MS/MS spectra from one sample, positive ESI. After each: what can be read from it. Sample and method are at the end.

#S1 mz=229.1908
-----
(83.050,4);
(100.076,5) <C5H10NO+ (C7H15NO lost)>;
(101.060,3);
(111.044,6) <C6H7O2+ (C6H18N2 lost)>;
(114.092,100) <C6H12NO+ (C6H13NO lost)>;
(115.095,4);
(128.107,9) <C7H14NO+ (C5H11NO lost)>;
(128.951,4);
(129.055,4);
(142.123,39) <C8H16NO+ (C4H9NO lost)>;
(143.126,4);
(146.961,3);
(155.070,9);
(158.117,34) <C8H16NO2+ (C4H9N lost)>;
(161.961,3);
(173.081,27);
(229.191,25) <C12H25N2O2+ (precursor)>
-----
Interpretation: Ion C12H25N2O2+, likely [M+H]+ of C12H24N2O2; structure open. Estimated probability 0.91. RT 0.5 min.

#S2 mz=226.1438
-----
(112.076,3);
(112.112,3);
(113.964,3);
(114.092,68) <C6H12NO+ (C6H8O2 lost)>;
(116.071,2);
(131.974,3);
(138.091,7) <C8H12NO+ (C4H8O2 lost)>;
(139.075,75) <C8H11O2+ (C4H9NO lost)>;
(140.079,7);
(140.107,87) <C8H14NO+ (C4H6O2 lost)>;
(141.110,2);
(142.123,2);
(149.071,5);
(154.941,2);
(172.952,13);
(190.962,4);
(192.078,4);
(226.144,100) <C12H20NO3+ (precursor)>
-----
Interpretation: Ion C12H20NO3+, likely [M+H]+ of C12H19NO3; structure open. Estimated probability 0.92. RT 0.6 min.

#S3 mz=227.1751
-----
(113.964,2);
(114.092,100) <C6H12NO+ (C6H11NO lost)>;
(115.095,3);
(139.075,8) <C8H11O2+ (C4H12N2 lost)>;
(140.107,55) <C8H14NO+ (C4H9NO lost)>;
(141.110,6);
(142.122,2);
(172.952,6);
(190.962,3);
(227.175,37) <C12H23N2O2+ (precursor)>
-----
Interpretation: Composition C12H23N2O2+; not identified further. Estimated probability 0.99. RT 0.7 min.

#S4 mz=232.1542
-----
(84.045,3);
(85.029,100) <C4H5O2+ (C7H17NO2 lost)>;
(86.032,5);
(86.097,4) <C5H12N+ (C6H10O4 lost)>;
(100.076,4);
(114.092,24) <C6H12NO+ (C5H10O3 lost)>;
(128.071,7) <C6H10NO2+ (C5H12O2 lost)>;
(130.032,3);
(130.086,7) <C6H12NO2+ (C5H10O2 lost)>;
(144.102,2);
(169.061,4);
(171.065,4);
(173.081,20) <C8H13O4+ (C3H9N lost)>;
(174.084,2);
(208.959,3);
(210.949,4);
(221.092,2);
(232.154,58) <C11H22NO4+ (precursor)>
-----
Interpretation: acylcarnitine; CAR 4:0; C11H21NO4; [M+H]+. RT 0.7 min.

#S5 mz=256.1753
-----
(89.060,100) <C4H9O2+ (C6H17NO4 lost)>;
(90.064,6);
(104.107,27);
(107.072,4);
(109.076,12);
(110.072,18);
(114.092,20);
(123.093,9);
(123.117,10) <C9H15+ (CH11NO6 lost)>;
(124.070,7);
(133.086,75) <C6H13O3+ (C4H13NO3 lost)>;
(134.091,4);
(136.077,30);
(138.068,9);
(142.125,12);
(151.098,7);
(165.057,4);
(170.156,4);
(174.150,3);
(177.112,11) <C8H17O4+ (C2H9NO2 lost)>;
(182.084,4);
(193.099,2);
(195.125,5);
(202.111,2);
(234.989,10);
(239.126,5);
(239.149,78) <C10H23O6+ (NH3 lost)>;
(240.153,11)
-----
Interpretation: Composition C10H26NO6+; not identified further. Class: Organooxygen compounds. Estimated probability 1.00. RT 1.0 min.

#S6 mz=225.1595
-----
(84.081,4) <C5H10N+ (C7H11NO2 lost)>;
(94.065,2);
(98.097,2);
(103.076,2);
(114.092,83) <C6H12NO+ (C6H9NO lost)>;
(115.095,6);
(138.091,2);
(225.159,100) <C12H21N2O2+ (precursor)>
-----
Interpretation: Ion C12H21N2O2+, likely [M+H]+ of C12H20N2O2; structure open. Estimated probability 0.97. RT 1.1 min.

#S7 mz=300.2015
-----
(89.060,100) <C4H9O2+>;
(90.063,5);
(107.071,3);
(114.092,32);
(133.086,64) <C6H13O3+ (C6H17NO4 lost)>;
(134.089,5);
(177.112,19);
(178.116,2);
(195.123,4) <C8H19O5+ (C4H11NO2 lost)>;
(239.149,4);
(283.175,53) <C12H27O7+ (NH3 lost)>;
(284.178,10)
-----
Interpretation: Composition C12H30NO7+; not identified further. Estimated probability 1.00. RT 1.6 min.

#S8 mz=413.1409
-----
(84.045,3);
(90.862,2);
(114.092,17);
(120.067,14);
(125.024,3);
(127.977,2);
(136.062,100);
(137.067,5);
(155.083,3);
(162.043,69) <C8H6N2O2+•>;
(162.814,3);
(163.046,9);
(237.105,3);
(237.128,11);
(281.099,74);
(282.106,11) <C7H16N5O7+ (C8H5NO lost)>
-----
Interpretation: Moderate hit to N6-Threonylcarbamoyladenosine, C(C)(O)C(NC(=O)Nc1ncnc2c1ncn2C1OC(CO)C(O)C1O)C(=O)O; C15H20N6O8 as [M+H]+. The formula is firmer than the structure. Compound class: Purine nucleosides. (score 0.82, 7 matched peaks). RT 1.8 min.

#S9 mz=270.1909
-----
(89.060,67) <C4H9O2+ (C7H19NO4 lost)>;
(90.063,3);
(100.112,2);
(103.076,100) <C5H11O2+ (C6H17NO4 lost)>;
(104.079,6);
(114.092,4);
(114.128,4);
(123.092,13);
(133.086,47) <C6H13O3+ (C5H15NO3 lost)>;
(134.089,4);
(147.101,29) <C7H15O3+ (C4H13NO3 lost)>;
(148.105,3);
(156.175,89) <C10H22N+ (CH6O6 lost)>;
(157.178,12);
(165.112,3);
(177.112,8) <C8H17O4+ (C3H11NO2 lost)>;
(209.138,3);
(253.164,69) <C11H25O6+ (NH3 lost)>;
(254.168,11)
-----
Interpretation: Composition C11H28NO6+; not identified further. Class: Organooxygen compounds. Estimated probability 1.00. RT 1.8 min.

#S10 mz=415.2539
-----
(87.045,5) <C4H7O2+>;
(89.060,100) <C4H9O2+>;
(90.063,5);
(107.071,3) <C4H11O3+>;
(133.086,59) <C6H13O3+>;
(134.089,4);
(136.062,2);
(177.112,14) <C8H17O4+>;
(204.124,3);
(216.123,4);
(415.252,3) <C18H39O10+ (precursor)>
-----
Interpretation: [M+H]+ of C18H38O10. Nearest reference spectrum Nonaethylene glycol, O(CCO)CCOCCOCCOCCOCCOCCOCCOCCO; the fit is partial, so an isomer is as likely. Class: Organooxygen compounds. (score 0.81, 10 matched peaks). RT 2.2 min.

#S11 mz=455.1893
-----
(114.091,4);
(239.089,100) <C10H16NaO5+>;
(240.092,14);
(455.188,42) <C20H32NaO10+ (precursor)>
-----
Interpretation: Composition C20H32NaO10+; not identified further. Class: Carboxylic acids and derivatives. Another ion of the same compound would help confirm this. Estimated probability 0.93. RT 2.3 min.

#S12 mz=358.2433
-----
(89.060,95) <C4H9O2+>;
(93.071,4);
(103.076,100) <C5H11O2+>;
(114.092,33);
(123.092,34);
(133.086,63) <C6H13O3+>;
(135.119,11);
(147.102,48) <C7H15O3+>;
(149.073,22);
(158.117,16) <C8H16NO2+>;
(167.120,28);
(174.000,6);
(177.115,20) <C11H15NO+•>;
(193.100,16);
(207.068,4);
(230.953,7);
(231.950,13);
(284.039,13);
(286.033,19);
(301.064,11);
(302.044,20);
(303.052,10);
(304.050,11);
(313.037,18);
(314.045,6);
(317.036,6);
(341.217,37) <C15H33O8+ (NH3 lost)>;
(342.226,7)
-----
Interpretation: Composition C15H36NO8+; not identified further. Estimated probability 0.99. RT 2.4 min.

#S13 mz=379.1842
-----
(114.093,2);
(149.073,1);
(188.082,1) <C10H13NaO2+•>;
(189.100,2) <C9H14N2NaO+ (C8H14O5 lost)>;
(213.113,1) <C11H17O4+ (C6H11N2NaO2 lost)>;
(214.059,4) <C8H10N2O5+•>;
(231.120,11) <C9H20NaO5+ (C8H8N2O lost)>;
(232.127,1);
(363.149,1);
(379.184,100) <C17H28N2NaO6+ (precursor)>
-----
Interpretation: Composition C17H28N2NaO6+; not identified further. Another ion of the same compound would help confirm this. Estimated probability 0.92. RT 2.5 min.

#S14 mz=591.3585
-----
(87.045,13) <C4H7O2+>;
(89.060,100) <C4H9O2+>;
(90.064,5);
(107.071,3);
(117.091,2) <C6H13O2+>;
(131.070,4) <C6H11O3+>;
(133.086,61) <C6H13O3+>;
(134.089,5);
(177.112,15) <C8H17O4+>;
(447.344,2)
-----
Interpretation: Putatively HO-PEG13-OH (C26H54O14, [M+H]+): OCCOCCOCCOCCOCCOCCOCCOCCOCCOCCOCCOCCOCCO. RT 2.7 min.

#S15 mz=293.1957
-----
(85.065,19) <C5H9O+>;
(87.045,42) <C4H7O2+>;
(89.060,22) <C4H9O2+>;
(103.076,100) <C5H11O2+ (C9H18O4 lost)>;
(104.079,7);
(117.091,2);
(129.091,15) <C7H13O2+ (C7H16O4 lost)>;
(133.086,9) <C6H13O3+ (C8H16O3 lost)>;
(147.102,14) <C7H15O3+ (C7H14O3 lost)>;
(173.117,2)
-----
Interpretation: Ion C14H29O6+, likely [M+H]+ of C14H28O6; structure open. Estimated probability 0.84. RT 3.0 min.
Candidates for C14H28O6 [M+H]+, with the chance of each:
  47% C=CCOCCOCCOCCOCCOCCOC
  3% 2,12-dimethyl-1,4,7,10,13,16-hexaoxacyclooctadecane, CC1COCCOCCOCC(C)OCCOCCO1
  50% not listed

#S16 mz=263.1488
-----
(83.050,19) <C5H7O+ (C7H16O5 lost)>;
(101.060,35) <C5H9O2+ (C7H14O4 lost)>;
(102.063,2);
(111.044,100) <C6H7O2+ (C6H16O4 lost)>;
(111.081,7) <C7H11O+ (C5H12O5 lost)>;
(112.048,7);
(129.055,43) <C6H9O3+ (C6H14O3 lost)>;
(129.091,46) <C7H13O2+ (C5H10O4 lost)>;
(130.058,3);
(130.094,4);
(155.070,27);
(156.074,3);
(157.086,72) <C8H13O3+ (C4H10O3 lost)>;
(158.089,8);
(173.081,24) <C8H13O4+ (C4H10O2 lost)>;
(174.084,3);
(175.096,21) <C8H15O4+ (C4H8O2 lost)>;
(176.100,2);
(199.096,3);
(201.112,20) <C10H17O4+ (C2H6O2 lost)>;
(202.115,3);
(217.107,33) <C10H17O5+ (C2H6O lost)>;
(218.110,5)
-----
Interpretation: Ion C12H23O6+, likely [M+H]+ of C12H22O6; structure open. Class: Fatty Acyls. Estimated probability 1.00. RT 3.1 min.
Candidates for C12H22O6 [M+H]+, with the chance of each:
  21% CCOC(=O)CCCCC(=O)OCCOCCO (in silico)
  79% not listed

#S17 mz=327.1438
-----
(83.050,8) <C5H7O+>;
(89.060,4) <C4H9O2+>;
(101.060,8) <C5H9O2+>;
(111.044,36) <C6H7O2+>;
(112.048,2);
(127.076,3);
(129.055,12) <C6H9O3+ (C10H14O4 lost)>;
(155.070,63);
(156.074,7);
(173.081,100) <C8H13O4+ (C8H10O3 lost)>;
(174.084,11);
(175.074,3);
(217.107,9) <C10H17O5+ (C6H6O2 lost)>;
(327.142,9) <C16H23O7+ (precursor)>
-----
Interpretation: Tentative composition C16H23O7+. Another ion of the same compound would help confirm this. Estimated probability 0.88. RT 3.2 min.

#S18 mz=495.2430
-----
(83.050,6) <C5H7O+>;
(89.060,6) <C4H9O2+>;
(101.060,4);
(111.044,20) <C6H7O2+>;
(127.075,4);
(129.055,7) <C6H9O3+>;
(151.034,2);
(151.096,4) <C6H15O4+>;
(155.070,100);
(156.073,10);
(173.081,67) <C8H13O4+>;
(174.084,6);
(199.096,3);
(217.107,39) <C10H17O5+>;
(218.110,5);
(259.075,3);
(261.133,48) <C12H21O6+>;
(262.136,8);
(345.154,3);
(389.180,14) <C18H29O9+ (C4H10O3 lost)>;
(390.183,4);
(433.206,6) <C20H33O10+ (C2H6O2 lost)>;
(477.233,11) <C22H37O11+ (H2O lost)>;
(478.236,3)
-----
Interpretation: Tentative composition C22H39O12+. Another ion of the same compound would help confirm this. Estimated probability 0.73. RT 3.4 min.

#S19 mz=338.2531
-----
(83.050,2);
(85.066,2);
(87.045,6);
(89.060,16) <C4H9O2+>;
(101.061,3);
(103.076,100) <C5H11O2+>;
(104.080,5);
(106.066,3);
(111.046,5);
(114.092,19) <C6H12NO+>;
(123.092,16);
(129.091,44) <C7H13O2+>;
(130.096,4);
(133.088,6);
(147.101,83) <C7H15O3+ (C9H21NO3 lost)>;
(148.107,4);
(149.071,24);
(150.076,4);
(155.072,9);
(158.117,15) <C8H16NO2+ (C8H20O4 lost)>;
(171.085,3);
(193.097,22);
(194.103,4);
(217.109,2);
(219.078,3);
(338.253,67) <C16H36NO6+ (precursor)>
-----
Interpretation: Composition C16H36NO6+; not identified further. Another ion of the same compound would help confirm this. Estimated probability 0.92. RT 3.5 min.

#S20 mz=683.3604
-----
(149.071,1);
(155.070,1);
(158.120,1);
(173.081,1) <C8H13O4+>;
(215.121,1) <C13H20K+>;
(233.128,1);
(683.361,100) <C30H60KO14+ (precursor)>
-----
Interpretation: Ion C30H60KO14+, likely [M+K]+ of C30H60O14; structure open. Another ion of the same compound would help confirm this. Estimated probability 0.90. RT 4.0 min.

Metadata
Organism: Homo sapiens
Acquired on: Q Exactive
Study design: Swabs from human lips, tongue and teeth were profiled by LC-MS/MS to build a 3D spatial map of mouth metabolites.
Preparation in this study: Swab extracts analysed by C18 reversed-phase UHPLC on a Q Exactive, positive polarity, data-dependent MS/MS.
Material: mouth swab
Method: C18 RP-UHPLC, Q Exactive, positive mode
Study: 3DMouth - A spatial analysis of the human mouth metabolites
